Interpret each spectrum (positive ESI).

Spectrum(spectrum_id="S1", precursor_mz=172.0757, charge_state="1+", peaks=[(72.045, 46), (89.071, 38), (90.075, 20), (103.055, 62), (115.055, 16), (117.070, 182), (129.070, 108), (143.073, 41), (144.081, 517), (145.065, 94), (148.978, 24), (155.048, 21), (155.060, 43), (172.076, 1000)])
Composition C11H10NO+; not identified further. Retention time: 2.2 min.
Possible structures for C11H11NO2 [M+H-H2O]+ (probability): Phensuximide, CN1C(=O)CC(c2ccccc2)C1=O, p=0.10; none of these, p=0.90
Fragment ions: 72.045 = C3H6NO+ loss of C8H4; 103.055 = C8H7+ loss of C3H3NO; 117.070 = C9H9+ loss of C2HNO; 129.070 = C10H9+ loss of HNCO; 144.081 = C10H10N+ loss of CO; 145.065 = C10H9O+ loss of HCN; 172.076 = C11H10NO+ (precursor)

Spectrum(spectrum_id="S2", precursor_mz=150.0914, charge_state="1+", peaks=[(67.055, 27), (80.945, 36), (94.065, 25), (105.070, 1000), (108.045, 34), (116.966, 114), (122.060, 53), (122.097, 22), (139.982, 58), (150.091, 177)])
Composition C9H12NO+; not identified further. Retention time: 2.2 min.
Fragment ions: 105.070 = C8H9+ loss of CH3NO; 122.060 = C7H8NO+ loss of C2H4; 150.091 = C9H12NO+ (precursor)

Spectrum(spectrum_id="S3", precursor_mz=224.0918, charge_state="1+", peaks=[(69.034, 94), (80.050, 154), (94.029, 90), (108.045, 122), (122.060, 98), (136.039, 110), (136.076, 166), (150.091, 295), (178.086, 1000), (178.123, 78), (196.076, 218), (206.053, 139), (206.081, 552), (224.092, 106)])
Ion C11H14NO4+, likely [M+H]+ of C11H13NO4; structure open. Retention time: 2.2 min.
Fragment ions: 69.034 = C4H5O+ loss of C7H9NO3; 80.050 = C5H6N+ loss of C6H8O4; 94.029 = C5H4NO+ loss of C6H10O3; 108.045 = C6H6NO+ loss of C5H8O3; 122.060 = C7H8NO+ loss of C4H6O3; 136.039 = C7H6NO2+ loss of C4H8O2; 136.076 = C8H10NO+ loss of C3H4O3; 150.091 = C9H12NO+ loss of C2H2O3; 178.086 = C10H12NO2+ loss of CH2O2; 206.081 = C11H12NO3+ loss of H2O; 224.092 = C11H14NO4+ (precursor)

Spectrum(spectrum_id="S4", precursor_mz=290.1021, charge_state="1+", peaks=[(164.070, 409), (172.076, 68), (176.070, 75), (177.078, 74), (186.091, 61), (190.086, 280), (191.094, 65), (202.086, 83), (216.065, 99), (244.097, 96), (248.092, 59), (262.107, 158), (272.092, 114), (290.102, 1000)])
Composition C15H16NO5+; not identified further. Retention time: 2.3 min.
Fragment ions: 164.070 = C9H10NO2+ loss of C6H6O3; 172.076 = C11H10NO+ loss of C4H6O4; 176.070 = C10H10NO2+ loss of C5H6O3; 177.078 = C10H11NO2+•; 186.091 = C12H12NO+ loss of C3H4O4; 190.086 = C11H12NO2+ loss of C4H4O3; 191.094 = C11H13NO2+•; 202.086 = C12H12NO2+ loss of C3H4O3; 216.065 = C12H10NO3+ loss of C3H6O2; 244.097 = C14H14NO3+ loss of CH2O2; 248.092 = C13H14NO4+ loss of C2H2O; 262.107 = C14H16NO4+ loss of CO; 272.092 = C15H14NO4+ loss of H2O; 290.102 = C15H16NO5+ (precursor)

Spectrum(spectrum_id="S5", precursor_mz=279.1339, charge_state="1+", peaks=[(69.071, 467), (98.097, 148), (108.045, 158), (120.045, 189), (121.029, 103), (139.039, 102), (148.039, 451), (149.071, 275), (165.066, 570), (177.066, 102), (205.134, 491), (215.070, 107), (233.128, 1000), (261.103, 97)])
Composition C14H19N2O4+; not identified further. Likely class: Carboxylic acids and derivatives. Retention time: 2.4 min.
Fragment ions: 69.071 = C5H9+; 98.097 = C6H12N+ loss of C8H7NO4; 108.045 = C6H6NO+ loss of C8H13NO3; 120.045 = C7H6NO+ loss of C7H13NO3; 121.029 = C7H5O2+ loss of C7H14N2O2; 139.039 = C7H7O3+ loss of C7H12N2O; 148.039 = C8H6NO2+ loss of C6H13NO2; 149.071 = C8H9N2O+ loss of C6H10O3; 165.066 = C8H9N2O2+ loss of C6H10O2; 177.066 = C9H9N2O2+ loss of C5H10O2; 205.134 = C12H17N2O+ loss of C2H2O3; 215.070 = C13H11O3+ loss of CH8N2O; 233.128 = C13H17N2O2+ loss of CH2O2

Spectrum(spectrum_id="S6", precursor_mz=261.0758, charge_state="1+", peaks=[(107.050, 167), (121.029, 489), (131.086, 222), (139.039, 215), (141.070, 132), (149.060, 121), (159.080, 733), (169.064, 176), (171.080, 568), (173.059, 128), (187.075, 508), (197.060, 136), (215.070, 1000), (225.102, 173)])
Composition C14H13O5+; not identified further. Retention time: 2.4 min.
Fragment ions: 107.050 = C7H7O+ loss of C7H6O4; 121.029 = C7H5O2+ loss of C7H8O3; 131.086 = C10H11+ loss of C4H2O5; 139.039 = C7H7O3+ loss of C7H6O2; 141.070 = C11H9+ loss of C3H4O5; 149.060 = C9H9O2+ loss of C5H4O3; 159.080 = C11H11O+ loss of C3H2O4; 187.075 = C12H11O2+ loss of C2H2O3; 197.060 = C13H9O2+ loss of CH2O2 + H2O; 215.070 = C13H11O3+ loss of CH2O2

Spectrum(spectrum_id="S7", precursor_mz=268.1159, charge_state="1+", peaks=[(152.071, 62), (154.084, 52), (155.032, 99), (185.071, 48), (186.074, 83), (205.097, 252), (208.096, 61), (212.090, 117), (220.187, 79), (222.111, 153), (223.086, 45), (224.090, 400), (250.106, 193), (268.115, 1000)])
Ion C11H19NNaO5+, likely [M+Na]+ of C11H19NO5; structure open. Likely class: Carboxylic acids and derivatives. Retention time: 2.4 min.
Fragment ions: 152.071 = C8H10NO2+ loss of C3H9NaO3; 154.084 = C6H13NNaO2+ loss of C5H6O3; 155.032 = C5H8NaO4+ loss of C6H11NO; 186.074 = C6H13NNaO4+ loss of C5H6O; 208.096 = C9H15NNaO3+ loss of C2H4O2; 212.090 = C8H15NNaO4+ loss of C3H4O; 222.111 = C10H17NNaO3+ loss of CH2O2; 224.090 = C9H15NNaO4+ loss of C2H4O; 250.106 = C11H17NNaO4+ loss of H2O; 268.115 = C11H19NNaO5+ (precursor)

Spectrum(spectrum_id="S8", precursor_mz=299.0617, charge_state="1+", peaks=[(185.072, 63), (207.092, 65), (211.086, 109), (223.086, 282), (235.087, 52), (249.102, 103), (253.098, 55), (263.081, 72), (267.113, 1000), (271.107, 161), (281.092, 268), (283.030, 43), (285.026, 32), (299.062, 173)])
Unknown. Retention time: 2.4 min.

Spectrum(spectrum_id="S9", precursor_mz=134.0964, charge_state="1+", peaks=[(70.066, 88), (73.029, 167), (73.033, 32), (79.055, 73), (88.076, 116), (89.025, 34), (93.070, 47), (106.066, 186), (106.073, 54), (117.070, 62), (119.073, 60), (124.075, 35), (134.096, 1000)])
Composition C9H12N+; not identified further. Retention time: 2.4 min.
Possible structures (probability): Cathine, CC(N)C(O)c1ccccc1 as [M+H-H2O]+, p=0.14; 1,2,3,4-Tetrahydroquinoline, c1ccc2c(c1)CCCN2 as [M+H]+, p=0.05; 3-methyl-2,3-dihydro-1H-indole, CC1CNc2ccccc21 as [M+H]+, p=0.05; 2-Methylindoline, CC1Cc2ccccc2N1 as [M+H]+, p=0.04; none of these, p=0.72
Fragment ions: 70.066 = C4H8N+ loss of C5H4; 79.055 = C6H7+ loss of C3H5N; 93.070 = C7H9+ loss of C2H3N; 106.066 = C7H8N+ loss of C2H4; 117.070 = C9H9+ loss of NH3; 119.073 = C8H9N+•; 134.096 = C9H12N+ (precursor)

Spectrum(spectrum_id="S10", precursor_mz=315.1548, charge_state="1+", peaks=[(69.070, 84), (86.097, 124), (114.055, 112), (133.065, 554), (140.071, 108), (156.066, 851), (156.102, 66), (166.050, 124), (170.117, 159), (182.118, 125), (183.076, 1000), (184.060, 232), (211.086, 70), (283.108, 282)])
Best ion formula, uncertain: C14H23N2O6+. Retention time: 2.4 min.
Fragment ions: 69.070 = C5H9+; 86.097 = C5H12N+; 114.055 = C5H8NO2+; 133.065 = C9H9O+ loss of C5H14N2O5; 140.071 = C7H10NO2+ loss of C7H13NO4; 156.066 = C7H10NO3+ loss of C7H13NO3; 156.102 = C8H14NO2+ loss of C6H9NO4; 166.050 = C8H8NO3+ loss of C6H15NO3; 170.117 = C9H16NO2+ loss of C5H7NO4; 182.118 = C10H16NO2+ loss of C4H7NO4; 183.076 = C8H11N2O3+ loss of C6H12O3; 184.060 = C8H10NO4+ loss of C6H13NO2

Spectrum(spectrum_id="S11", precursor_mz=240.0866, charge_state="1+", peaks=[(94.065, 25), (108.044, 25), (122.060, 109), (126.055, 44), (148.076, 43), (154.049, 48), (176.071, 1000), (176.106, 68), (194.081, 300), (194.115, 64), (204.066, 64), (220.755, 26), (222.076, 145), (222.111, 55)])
Composition C11H14NO5+; not identified further. Retention time: 2.5 min.
Fragment ions: 122.060 = C7H8NO+ loss of C4H6O4; 126.055 = C6H8NO2+ loss of C5H6O3; 148.076 = C9H10NO+ loss of C2H4O4; 154.049 = C7H8NO3+ loss of C4H6O2; 176.071 = C10H10NO2+ loss of CH2O2 + H2O; 194.081 = C10H12NO3+ loss of CH2O2; 204.066 = C11H10NO3+ loss of 2 H2O; 222.076 = C11H12NO4+ loss of H2O

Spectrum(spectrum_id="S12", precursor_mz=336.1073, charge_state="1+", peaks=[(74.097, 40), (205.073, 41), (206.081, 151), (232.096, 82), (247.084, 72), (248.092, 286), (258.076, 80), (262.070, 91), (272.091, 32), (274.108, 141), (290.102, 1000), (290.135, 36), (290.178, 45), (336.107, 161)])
Ion C16H18NO7+, likely [M+H]+ of C16H17NO7; structure open. Retention time: 2.5 min.
Possible structures for C16H17NO7 [M+H]+ (probability): Salfredin A7, CC(C(=O)O)C1Cc2c(cc3c(c2O)CN(C(C)C(=O)O)C3=O)O1, p=0.19; none of these, p=0.81
Fragment ions: 74.097 = C4H12N+; 206.081 = C11H12NO3+ loss of C5H6O4; 248.092 = C13H14NO4+ loss of C3H4O3; 274.108 = C15H16NO4+ loss of CH2O3; 290.102 = C15H16NO5+ loss of CH2O2; 336.107 = C16H18NO7+ (precursor)

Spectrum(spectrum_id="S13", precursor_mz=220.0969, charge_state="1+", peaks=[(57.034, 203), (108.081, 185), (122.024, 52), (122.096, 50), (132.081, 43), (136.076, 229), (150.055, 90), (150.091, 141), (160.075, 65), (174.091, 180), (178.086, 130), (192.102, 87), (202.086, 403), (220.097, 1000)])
Composition C12H14NO3+; not identified further. Retention time: 2.5 min.
Fragment ions: 57.034 = C3H5O+ loss of C9H9NO2; 108.081 = C7H10N+ loss of C5H4O3; 122.024 = C6H4NO2+ loss of C6H10O; 122.096 = C8H12N+ loss of C4H2O3; 132.081 = C9H10N+ loss of C3H4O3; 136.076 = C8H10NO+ loss of C4H4O2; 150.055 = C8H8NO2+ loss of C4H6O; 150.091 = C9H12NO+ loss of C3H2O2; 160.075 = C10H10NO+ loss of C2H4O2; 174.091 = C11H12NO+ loss of CH2O2; 178.086 = C10H12NO2+ loss of C2H2O; 192.102 = C11H14NO2+ loss of CO; 202.086 = C12H12NO2+ loss of H2O; 220.097 = C12H14NO3+ (precursor)

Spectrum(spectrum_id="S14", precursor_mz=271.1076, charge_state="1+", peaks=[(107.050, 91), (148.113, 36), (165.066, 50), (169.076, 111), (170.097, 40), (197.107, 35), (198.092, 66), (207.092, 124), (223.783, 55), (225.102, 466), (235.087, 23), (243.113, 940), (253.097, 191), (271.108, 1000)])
Ion C15H15N2O3+, likely [M+H]+ of C15H14N2O3; structure open. Retention time: 2.5 min.
Fragment ions: 107.050 = C7H7O+ loss of C8H8N2O2; 165.066 = C8H9N2O2+ loss of C7H6O; 169.076 = C11H9N2+ loss of C4H6O3; 170.097 = C12H12N+ loss of C3H3NO3; 198.092 = C13H12NO+ loss of C2H3NO2; 207.092 = C14H11N2+ loss of CH2O2 + H2O; 225.102 = C14H13N2O+ loss of CH2O2; 243.113 = C14H15N2O2+ loss of CO; 253.097 = C15H13N2O2+ loss of H2O; 271.108 = C15H15N2O3+ (precursor)

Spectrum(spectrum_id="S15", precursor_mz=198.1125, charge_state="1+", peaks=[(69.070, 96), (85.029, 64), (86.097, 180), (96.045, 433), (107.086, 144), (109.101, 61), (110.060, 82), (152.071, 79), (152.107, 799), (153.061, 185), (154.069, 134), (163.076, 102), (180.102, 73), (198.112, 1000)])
Composition C10H16NO3+; not identified further. Retention time: 2.5 min.
Fragment ions: 69.070 = C5H9+ loss of C5H7NO3; 85.029 = C4H5O2+ loss of C6H11NO; 86.097 = C5H12N+ loss of C5H4O3; 96.045 = C5H6NO+ loss of C5H10O2; 107.086 = C8H11+ loss of C2H5NO3; 109.101 = C8H13+ loss of C2H3NO3; 110.060 = C6H8NO+ loss of C4H8O2; 152.071 = C8H10NO2+ loss of C2H6O; 152.107 = C9H14NO+ loss of CH2O2; 163.076 = C10H11O2+ loss of H2O + NH3; 180.102 = C10H14NO2+ loss of H2O; 198.112 = C10H16NO3+ (precursor)

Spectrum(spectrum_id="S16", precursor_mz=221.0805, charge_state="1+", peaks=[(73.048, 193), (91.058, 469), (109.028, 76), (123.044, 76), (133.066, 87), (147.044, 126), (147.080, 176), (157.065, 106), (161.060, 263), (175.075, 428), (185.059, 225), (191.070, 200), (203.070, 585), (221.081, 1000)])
Composition C12H13O4+; not identified further. Retention time: 2.5 min.
Fragment ions: 109.028 = C6H5O2+ loss of C6H8O2; 123.044 = C7H7O2+ loss of C5H6O2; 133.066 = C9H9O+ loss of C3H4O3; 147.044 = C9H7O2+ loss of C3H6O2; 147.080 = C10H11O+ loss of C2H2O3; 157.065 = C11H9O+ loss of CH2O2 + H2O; 161.060 = C10H9O2+ loss of C2H4O2; 175.075 = C11H11O2+ loss of CH2O2; 185.059 = C12H9O2+ loss of 2 H2O; 191.070 = C11H11O3+ loss of CH2O; 203.070 = C12H11O3+ loss of H2O; 221.081 = C12H13O4+ (precursor)

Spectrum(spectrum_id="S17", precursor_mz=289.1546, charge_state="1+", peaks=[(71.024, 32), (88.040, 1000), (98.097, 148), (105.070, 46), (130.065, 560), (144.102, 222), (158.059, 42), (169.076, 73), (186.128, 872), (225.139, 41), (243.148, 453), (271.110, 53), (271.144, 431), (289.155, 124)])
Ion C16H21N2O3+, likely [M+H]+ of C16H20N2O3; structure open. Retention time: 2.6 min.
Possible structures for C16H20N2O3 [M+H]+ (probability): CC(C)CC(NCC(=O)c1c[nH]c2ccccc12)C(=O)O (in silico), p=0.17; none of these, p=0.83
Fragment ions: 88.040 = C3H6NO2+; 98.097 = C6H12N+ loss of C10H9NO3; 105.070 = C8H9+ loss of C8H12N2O3; 130.065 = C9H8N+ loss of C7H13NO3; 144.102 = C7H14NO2+ loss of C9H7NO; 169.076 = C11H9N2+ loss of C5H12O3; 186.128 = C13H16N+ loss of C3H5NO3; 225.139 = C15H17N2+ loss of CH2O2 + H2O; 289.155 = C16H21N2O3+ (precursor)

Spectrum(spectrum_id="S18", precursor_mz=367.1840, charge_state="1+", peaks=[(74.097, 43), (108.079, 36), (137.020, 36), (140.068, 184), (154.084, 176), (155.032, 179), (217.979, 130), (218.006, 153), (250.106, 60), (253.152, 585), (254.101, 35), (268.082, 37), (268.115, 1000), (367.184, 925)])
Ion C16H28N2NaO6+, likely [M+Na]+ of C16H28N2O6; structure open. Retention time: 2.6 min.
Fragment ions: 74.097 = C4H12N+; 140.068 = C5H11NNaO2+; 154.084 = C6H13NNaO2+; 155.032 = C5H8NaO4+; 250.106 = C11H17NNaO4+ loss of C5H11NO2; 253.152 = C11H22N2NaO3+ loss of C5H6O3; 268.115 = C11H19NNaO5+ loss of C5H9NO; 367.184 = C16H28N2NaO6+ (precursor)

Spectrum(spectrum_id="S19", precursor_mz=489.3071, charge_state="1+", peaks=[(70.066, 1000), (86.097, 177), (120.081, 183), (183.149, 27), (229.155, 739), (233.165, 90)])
Composition C26H41N4O5+; not identified further. Retention time: 2.6 min.
Fragment ions: 70.066 = C4H8N+; 86.097 = C5H12N+; 120.081 = C8H10N+; 229.155 = C11H21N2O3+; 233.165 = C14H21N2O+

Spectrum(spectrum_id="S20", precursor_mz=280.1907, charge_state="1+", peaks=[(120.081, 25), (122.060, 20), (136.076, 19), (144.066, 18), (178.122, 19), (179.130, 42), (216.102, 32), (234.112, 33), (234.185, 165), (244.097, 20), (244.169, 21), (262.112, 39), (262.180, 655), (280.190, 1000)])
Ion C16H26NO3+, likely [M+H]+ of C16H25NO3; structure open. Retention time: 2.6 min.
Fragment ions: 234.185 = C15H24NO+ loss of CH2O2; 262.180 = C16H24NO2+ loss of H2O; 280.190 = C16H26NO3+ (precursor)

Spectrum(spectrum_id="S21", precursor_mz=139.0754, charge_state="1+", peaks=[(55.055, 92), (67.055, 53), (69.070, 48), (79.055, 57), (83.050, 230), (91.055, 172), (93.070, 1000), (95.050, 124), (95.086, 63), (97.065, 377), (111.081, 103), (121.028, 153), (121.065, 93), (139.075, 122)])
Ion C8H11O2+, likely [M+H]+ of C8H10O2; structure open. Retention time: 2.6 min.
Fragment ions: 55.055 = C4H7+ loss of C4H4O2; 67.055 = C5H7+ loss of C3H4O2; 69.070 = C5H9+ loss of C3H2O2; 79.055 = C6H7+ loss of C2H4O2; 83.050 = C5H7O+ loss of C3H4O; 91.055 = C7H7+ loss of CH4O2; 93.070 = C7H9+ loss of CH2O2; 95.050 = C6H7O+ loss of C2H4O; 95.086 = C7H11+ loss of CO2; 97.065 = C6H9O+ loss of C2H2O; 111.081 = C7H11O+ loss of CO; 121.065 = C8H9O+ loss of H2O; 139.075 = C8H11O2+ (precursor)

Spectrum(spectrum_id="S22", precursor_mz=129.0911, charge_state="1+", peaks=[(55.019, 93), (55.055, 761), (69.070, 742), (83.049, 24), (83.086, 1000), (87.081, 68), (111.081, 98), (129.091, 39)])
Ion C7H13O2+, likely [M+H]+ of C7H12O2; structure open. Likely class: Lactones. Retention time: 2.6 min.
Possible structures for C7H12O2 [M+H]+ (probability): CCC1CCCC(=O)O1, p=0.04; 4-butan-2-yloxetan-2-one, CCC(C)C1CC(=O)O1, p=0.04; CC1CCC(=O)OC1C, p=0.04; none of these, p=0.88
Fragment ions: 55.019 = C3H3O+ loss of C4H10O; 55.055 = C4H7+ loss of C3H6O2; 69.070 = C5H9+ loss of C2H4O2; 83.086 = C6H11+ loss of CH2O2; 87.081 = C5H11O+ loss of C2H2O; 111.081 = C7H11O+ loss of H2O; 129.091 = C7H13O2+ (precursor)

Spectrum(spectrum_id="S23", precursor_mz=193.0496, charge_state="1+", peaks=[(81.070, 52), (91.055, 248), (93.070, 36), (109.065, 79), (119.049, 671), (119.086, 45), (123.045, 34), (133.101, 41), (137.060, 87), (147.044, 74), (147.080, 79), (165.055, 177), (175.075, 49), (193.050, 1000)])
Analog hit: Cantharidin | CC12C(=O)OC(=O)C1(C)C1CCC2O1 | [M+H]+ | delta -4.0313 | -H4. 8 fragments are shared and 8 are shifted. Likely C10H8O4, observed as [M+H]+. The link is tentative. Retention time: 2.7 min.
Fragment ions: 91.055 = C7H7+ loss of C3H2O4; 93.070 = C7H9+ loss of C3O4; 109.065 = C7H9O+ loss of C3O3; 119.049 = C8H7O+ loss of C2H2O3; 123.045 = C7H7O2+ loss of C3H2O2; 137.060 = C8H9O2+ loss of C2O2; 147.044 = C9H7O2+ loss of CH2O2; 165.055 = C9H9O3+ loss of CO; 193.050 = C10H9O4+ (precursor)

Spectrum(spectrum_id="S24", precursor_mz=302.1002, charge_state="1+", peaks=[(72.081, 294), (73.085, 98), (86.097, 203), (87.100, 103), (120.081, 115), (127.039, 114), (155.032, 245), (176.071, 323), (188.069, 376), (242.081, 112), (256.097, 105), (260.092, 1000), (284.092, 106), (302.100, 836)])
Ion C14H17NNaO5+, likely [M+Na]+ of C14H17NO5; structure open. Retention time: 2.7 min.
Possible structures for C14H17NO5 [M+Na]+ (probability): 5-[[(1S)-1-carboxy-2-phenylethyl]amino]-5-oxopentanoic acid, O=C(O)CCCC(=O)NC(Cc1ccccc1)C(=O)O, p=0.10; none of these, p=0.90
Fragment ions: 72.081 = C4H10N+; 86.097 = C5H12N+; 120.081 = C8H10N+ loss of C6H7NaO5; 127.039 = C6H7O3+ loss of C8H10NNaO2; 155.032 = C5H8NaO4+ loss of C9H9NO; 176.071 = C10H10NO2+ loss of C4H7NaO3; 188.069 = C9H11NNaO2+ loss of C5H6O3; 242.081 = C14H12NO3+ loss of H5NaO2; 260.092 = C14H14NO4+ loss of H3NaO; 302.100 = C14H17NNaO5+ (precursor)

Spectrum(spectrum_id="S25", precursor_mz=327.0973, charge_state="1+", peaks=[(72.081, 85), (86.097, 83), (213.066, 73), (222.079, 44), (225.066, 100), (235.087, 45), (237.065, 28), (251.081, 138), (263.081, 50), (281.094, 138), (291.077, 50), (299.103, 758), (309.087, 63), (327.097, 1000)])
Composition C17H15N2O5+; not identified further. Retention time: 2.7 min.
Fragment ions: 213.066 = C12H9N2O2+ loss of C5H6O3; 225.066 = C13H9N2O2+ loss of C4H6O3; 235.087 = C15H11N2O+ loss of C2H4O4; 251.081 = C15H11N2O2+ loss of C2H4O3; 281.094 = C16H13N2O3+ loss of CH2O2; 291.077 = C17H11N2O3+ loss of 2 H2O; 299.103 = C16H15N2O4+ loss of CO; 327.097 = C17H15N2O5+ (precursor)

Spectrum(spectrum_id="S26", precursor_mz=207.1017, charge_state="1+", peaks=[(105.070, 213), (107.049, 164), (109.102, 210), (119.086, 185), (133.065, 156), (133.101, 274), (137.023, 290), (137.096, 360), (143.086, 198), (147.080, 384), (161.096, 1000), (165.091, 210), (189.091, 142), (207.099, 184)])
Composition C12H15O3+; not identified further. Retention time: 2.7 min.
Fragment ions: 105.070 = C8H9+ loss of C4H6O3; 107.049 = C7H7O+ loss of C5H8O2; 109.102 = C8H13+ loss of C4H2O3; 119.086 = C9H11+ loss of C3H4O3; 133.065 = C9H9O+ loss of C3H6O2; 133.101 = C10H13+ loss of C2H2O3; 137.023 = C7H5O3+ loss of C5H10; 137.096 = C9H13O+ loss of C3H2O2; 143.086 = C11H11+ loss of CH2O2 + H2O; 147.080 = C10H11O+ loss of C2H4O2; 161.096 = C11H13O+ loss of CH2O2; 165.091 = C10H13O2+ loss of C2H2O; 189.091 = C12H13O2+ loss of H2O

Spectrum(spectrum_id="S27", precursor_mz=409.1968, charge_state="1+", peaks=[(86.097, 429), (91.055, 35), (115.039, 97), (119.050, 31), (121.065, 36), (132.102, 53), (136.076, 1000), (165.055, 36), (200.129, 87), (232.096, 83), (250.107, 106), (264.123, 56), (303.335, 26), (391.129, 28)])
Ion C20H29N2O7+, likely [M+H]+ of C20H28N2O7; structure open. Retention time: 2.8 min.
Fragment ions: 86.097 = C5H12N+; 115.039 = C5H7O3+; 132.102 = C6H14NO2+; 136.076 = C8H10NO+; 200.129 = C10H18NO3+; 264.123 = C14H18NO4+ loss of C6H11NO3

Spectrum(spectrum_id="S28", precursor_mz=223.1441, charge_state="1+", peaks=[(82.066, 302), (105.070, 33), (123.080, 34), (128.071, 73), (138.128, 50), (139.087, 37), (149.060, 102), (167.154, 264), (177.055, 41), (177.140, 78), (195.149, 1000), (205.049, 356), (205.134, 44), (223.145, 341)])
Composition C12H19N2O2+; not identified further. Likely class: Carboxylic acids and derivatives. Retention time: 2.8 min.
Fragment ions: 82.066 = C5H8N+ loss of C7H11NO2; 128.071 = C6H10NO2+ loss of C6H9N; 138.128 = C9H16N+ loss of C3H3NO2; 149.060 = C9H9O2+ loss of C3H10N2; 167.154 = C10H19N2+ loss of C2O2; 177.140 = C11H17N2+ loss of CH2O2; 195.149 = C11H19N2O+ loss of CO; 205.134 = C12H17N2O+ loss of H2O; 223.145 = C12H19N2O2+ (precursor)

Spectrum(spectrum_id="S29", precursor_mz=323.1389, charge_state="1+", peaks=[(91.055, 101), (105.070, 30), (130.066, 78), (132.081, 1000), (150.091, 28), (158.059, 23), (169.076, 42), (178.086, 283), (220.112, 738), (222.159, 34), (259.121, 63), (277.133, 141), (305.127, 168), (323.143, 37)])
Ion C19H19N2O3+, likely [M+H]+ of C19H18N2O3; structure open. Retention time: 2.9 min.
Possible structures for C19H18N2O3 [M+H]+ (probability): O=C(CNC(Cc1ccccc1)C(=O)O)c1c[nH]c2ccccc12 (in silico), p=0.19; none of these, p=0.81
Fragment ions: 91.055 = C7H7+; 130.066 = C9H8N+ loss of C10H11NO3; 132.081 = C9H10N+ loss of C10H9NO3; 169.076 = C11H9N2+ loss of C8H10O3; 178.086 = C10H12NO2+ loss of C9H7NO; 220.112 = C16H14N+ loss of C3H5NO3; 323.143 = C19H19N2O3+ (precursor)

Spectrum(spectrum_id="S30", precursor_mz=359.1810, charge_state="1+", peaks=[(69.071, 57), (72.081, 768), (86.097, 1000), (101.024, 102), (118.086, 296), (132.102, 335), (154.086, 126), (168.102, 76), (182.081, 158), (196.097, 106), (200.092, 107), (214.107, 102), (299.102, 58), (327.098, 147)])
Ion C16H27N2O7+, likely [M+H]+ of C16H26N2O7; structure open. Retention time: 2.9 min.
Fragment ions: 69.071 = C5H9+; 72.081 = C4H10N+; 86.097 = C5H12N+; 101.024 = C4H5O3+; 118.086 = C5H12NO2+; 132.102 = C6H14NO2+; 154.086 = C8H12NO2+; 168.102 = C9H14NO2+ loss of C7H13NO5; 182.081 = C9H12NO3+ loss of C7H15NO4; 196.097 = C10H14NO3+ loss of C6H13NO4; 200.092 = C9H14NO4+ loss of C7H13NO3; 214.107 = C10H16NO4+ loss of C6H11NO3

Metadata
The study covers: Botrytis cinerea, Bacillus subtilis
Acquired on: Q Exactive HF
Preparation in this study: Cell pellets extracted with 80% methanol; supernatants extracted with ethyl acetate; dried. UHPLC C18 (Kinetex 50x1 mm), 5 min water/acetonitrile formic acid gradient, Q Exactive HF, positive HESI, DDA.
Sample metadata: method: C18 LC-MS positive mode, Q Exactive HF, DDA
Study: Botrytis-Bacillus - Interaction
Tags: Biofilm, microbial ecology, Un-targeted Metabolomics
